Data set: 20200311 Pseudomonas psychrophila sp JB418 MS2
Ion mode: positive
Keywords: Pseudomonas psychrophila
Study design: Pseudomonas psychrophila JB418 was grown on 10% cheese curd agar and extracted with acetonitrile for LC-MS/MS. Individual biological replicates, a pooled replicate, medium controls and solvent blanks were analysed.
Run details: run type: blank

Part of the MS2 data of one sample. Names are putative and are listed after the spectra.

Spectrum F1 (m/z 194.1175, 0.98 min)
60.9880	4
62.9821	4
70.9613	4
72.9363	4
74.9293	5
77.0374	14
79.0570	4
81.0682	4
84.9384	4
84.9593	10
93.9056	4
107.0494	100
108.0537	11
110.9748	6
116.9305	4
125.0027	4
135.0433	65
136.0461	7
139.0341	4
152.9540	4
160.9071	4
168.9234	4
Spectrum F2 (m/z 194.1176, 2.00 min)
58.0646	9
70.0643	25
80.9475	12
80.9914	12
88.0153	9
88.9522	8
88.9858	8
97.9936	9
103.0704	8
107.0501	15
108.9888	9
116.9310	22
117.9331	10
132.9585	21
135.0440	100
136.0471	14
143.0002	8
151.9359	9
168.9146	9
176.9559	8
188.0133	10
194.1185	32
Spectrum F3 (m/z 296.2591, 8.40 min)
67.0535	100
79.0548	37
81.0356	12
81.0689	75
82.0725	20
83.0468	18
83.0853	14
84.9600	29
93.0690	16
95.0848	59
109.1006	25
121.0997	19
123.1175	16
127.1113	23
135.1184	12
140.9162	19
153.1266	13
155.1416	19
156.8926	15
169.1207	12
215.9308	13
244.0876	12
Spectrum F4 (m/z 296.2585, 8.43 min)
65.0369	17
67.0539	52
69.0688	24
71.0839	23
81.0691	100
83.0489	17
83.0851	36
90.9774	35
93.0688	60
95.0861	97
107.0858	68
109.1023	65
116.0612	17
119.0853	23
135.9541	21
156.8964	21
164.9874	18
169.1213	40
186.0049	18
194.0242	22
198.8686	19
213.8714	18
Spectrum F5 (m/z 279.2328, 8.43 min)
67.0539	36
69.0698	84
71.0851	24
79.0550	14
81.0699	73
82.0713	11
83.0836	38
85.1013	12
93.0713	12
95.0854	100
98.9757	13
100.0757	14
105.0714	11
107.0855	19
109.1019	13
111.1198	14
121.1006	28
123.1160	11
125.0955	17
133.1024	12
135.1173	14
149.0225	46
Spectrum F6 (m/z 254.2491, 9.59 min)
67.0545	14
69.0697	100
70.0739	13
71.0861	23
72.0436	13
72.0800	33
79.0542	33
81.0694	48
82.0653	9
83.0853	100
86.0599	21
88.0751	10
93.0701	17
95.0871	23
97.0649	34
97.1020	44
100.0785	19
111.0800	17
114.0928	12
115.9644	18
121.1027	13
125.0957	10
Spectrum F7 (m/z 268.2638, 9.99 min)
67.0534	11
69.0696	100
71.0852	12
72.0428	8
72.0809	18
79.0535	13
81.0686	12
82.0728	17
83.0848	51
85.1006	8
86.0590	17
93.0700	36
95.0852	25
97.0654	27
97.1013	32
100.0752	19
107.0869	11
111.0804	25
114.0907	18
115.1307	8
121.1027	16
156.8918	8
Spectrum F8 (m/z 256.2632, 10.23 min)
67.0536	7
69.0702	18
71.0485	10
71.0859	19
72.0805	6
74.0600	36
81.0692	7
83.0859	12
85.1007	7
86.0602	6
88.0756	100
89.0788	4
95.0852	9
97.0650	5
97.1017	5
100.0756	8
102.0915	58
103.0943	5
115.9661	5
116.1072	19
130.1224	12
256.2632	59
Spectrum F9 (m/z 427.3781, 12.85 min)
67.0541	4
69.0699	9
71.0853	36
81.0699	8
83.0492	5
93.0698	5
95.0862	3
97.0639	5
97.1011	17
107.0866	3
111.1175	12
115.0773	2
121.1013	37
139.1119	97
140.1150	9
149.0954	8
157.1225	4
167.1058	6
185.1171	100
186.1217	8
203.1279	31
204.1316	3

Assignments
F1 (194.1175): Composition C11H16NO2+; not identified further.
Assigned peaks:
- m/z 135.0433 C8H7O2+ (C3H9N lost)
- m/z 107.0494 C7H7O+ (C4H9NO lost)
- m/z 77.0374 C6H5+ (C5H11NO2 lost)
F2 (194.1176): C11H16NO2+; most likely C11H15NO2 as [M+H]+. No structure assigned.
Assigned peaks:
- m/z 194.1185 C11H16NO2+ precursor
- m/z 135.0440 C8H7O2+ (C3H9N lost)
- m/z 107.0501 C7H7O+ (C4H9NO lost)
- m/z 70.0643 C4H8N+ (C7H8O2 lost)
- m/z 58.0646 C3H8N+ (C8H8O2 lost)
F3 (296.2591): Composition C18H34NO2+; not identified further.
Assigned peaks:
- m/z 153.1266 C10H17O+ (C8H17NO lost)
- m/z 127.1113 C8H15O+ (C10H19NO lost)
- m/z 123.1175 C9H15+ (C9H19NO2 lost)
- m/z 109.1006 C8H13+ (C10H21NO2 lost)
- m/z 95.0848 C7H11+
- m/z 93.0690 C7H9+
- m/z 83.0853 C6H11+
- m/z 81.0689 C6H9+
- m/z 79.0548 C6H7+
- m/z 67.0535 C5H7+
F4 (296.2585): Composition C18H34NO2+; not identified further.
Assigned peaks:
- m/z 169.1213 C10H17O2+ (C8H17N lost)
- m/z 119.0853 C9H11+ (C9H23NO2 lost)
- m/z 116.0612 C9H8+•
- m/z 107.0858 C8H11+ (C10H23NO2 lost)
- m/z 95.0861 C7H11+
- m/z 93.0688 C7H9+
- m/z 83.0851 C6H11+
- m/z 83.0489 C5H7O+
- m/z 81.0691 C6H9+
- m/z 69.0688 C5H9+
- m/z 67.0539 C5H7+
F5 (279.2328): Composition C18H31O2+; not identified further.
Assigned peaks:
- m/z 135.1173 C10H15+ (C8H16O2 lost)
- m/z 125.0955 C8H13O+ (C10H18O lost)
- m/z 123.1160 C9H15+ (C9H16O2 lost)
- m/z 121.1006 C9H13+ (C9H18O2 lost)
- m/z 109.1019 C8H13+ (C10H18O2 lost)
- m/z 107.0855 C8H11+ (C10H20O2 lost)
- m/z 95.0854 C7H11+ (C11H20O2 lost)
- m/z 85.1013 C6H13+ (C12H18O2 lost)
- m/z 81.0699 C6H9+ (C12H22O2 lost)
- m/z 79.0550 C6H7+
- m/z 71.0851 C5H11+
- m/z 69.0698 C5H9+
- m/z 67.0539 C5H7+
F6 (254.2491): Composition C16H32NO+; not identified further.
Assigned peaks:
- m/z 125.0957 C8H13O+ (C8H19N lost)
- m/z 111.0800 C7H11O+ (C9H21N lost)
- m/z 97.1020 C7H13+ (C9H19NO lost)
- m/z 97.0649 C6H9O+ (C10H23N lost)
- m/z 93.0701 C7H9+ (C9H23NO lost)
- m/z 88.0751 C4H10NO+ (C12H22 lost)
- m/z 86.0599 C4H8NO+ (C12H24 lost)
- m/z 83.0853 C6H11+ (C10H21NO lost)
- m/z 82.0653 C5H8N+ (C11H24O lost)
- m/z 81.0694 C6H9+ (C10H23NO lost)
- m/z 79.0542 C6H7+ (C10H25NO lost)
- m/z 72.0800 C4H10N+ (C12H22O lost)
- m/z 72.0436 C3H6NO+ (C13H26 lost)
- m/z 71.0861 C5H11+ (C11H21NO lost)
- m/z 69.0697 C5H9+ (C11H23NO lost)
- m/z 67.0545 C5H7+ (C11H25NO lost)
F7 (268.2638): Composition C17H34NO+; not identified further.
Assigned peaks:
- m/z 114.0907 C6H12NO+ (C11H22 lost)
- m/z 111.0804 C7H11O+ (C10H23N lost)
- m/z 100.0752 C5H10NO+ (C12H24 lost)
- m/z 97.1013 C7H13+ (C10H21NO lost)
- m/z 97.0654 C6H9O+ (C11H25N lost)
- m/z 95.0852 C7H11+ (C10H23NO lost)
- m/z 93.0700 C7H9+ (C10H25NO lost)
- m/z 86.0590 C4H8NO+ (C13H26 lost)
- m/z 85.1006 C6H13+ (C11H21NO lost)
- m/z 83.0848 C6H11+ (C11H23NO lost)
- m/z 79.0535 C6H7+ (C11H27NO lost)
- m/z 72.0809 C4H10N+ (C13H24O lost)
- m/z 71.0852 C5H11+ (C12H23NO lost)
- m/z 69.0696 C5H9+ (C12H25NO lost)
- m/z 67.0534 C5H7+
F8 (256.2632): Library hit: Palmitamide; C16H33NO; [M+H]+; CCCCCCCCCCCCCCCC(N)=O. In shorthand, FA 16:0 amide. Chain isomers are possible.
Assigned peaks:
- m/z 256.2632 C16H34NO+ precursor
- m/z 130.1224 C7H16NO+ (C9H18 lost)
- m/z 116.1072 C6H14NO+ (C10H20 lost)
- m/z 102.0915 C5H12NO+ (C11H22 lost)
- m/z 100.0756 C5H10NO+ (C11H24 lost)
- m/z 97.1017 C7H13+ (C9H21NO lost)
- m/z 88.0756 C4H10NO+ (C12H24 lost)
- m/z 86.0602 C4H8NO+ (C12H26 lost)
- m/z 85.1007 C6H13+ (C10H21NO lost)
- m/z 83.0859 C6H11+ (C10H23NO lost)
- m/z 81.0692 C6H9+ (C10H25NO lost)
- m/z 74.0600 C3H8NO+ (C13H26 lost)
- m/z 71.0859 C5H11+ (C11H23NO lost)
- m/z 71.0485 C4H7O+ (C12H27N lost)
- m/z 69.0702 C5H9+ (C11H25NO lost)
F9 (427.3781): C26H51O4+; most likely C26H50O4 as [M+H]+. No structure assigned. Likely class: Fatty Acyls.
Assigned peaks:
- m/z 203.1279 C10H19O4+
- m/z 185.1171 C10H17O3+
- m/z 167.1058 C10H15O2+
- m/z 157.1225 C9H17O2+
- m/z 149.0954 C10H13O+
- m/z 139.1119 C9H15O+
- m/z 121.1013 C9H13+
- m/z 111.1175 C8H15+
- m/z 97.1011 C7H13+
- m/z 97.0639 C6H9O+
- m/z 93.0698 C7H9+
- m/z 83.0492 C5H7O+
- m/z 81.0699 C6H9+
- m/z 71.0853 C5H11+
- m/z 69.0699 C5H9+
Ranked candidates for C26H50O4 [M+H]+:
- bis (2ethylhexyl) sebacate, CCCCC(CC)COC(=O)CCCCCCCCC(=O)OCC(CC)CCCC (0.21)
- Dioctyl sebacate, CCCCCCCCOC(=O)CCCCCCCCC(=O)OCCCCCCCC (0.08)
- something else (0.71)
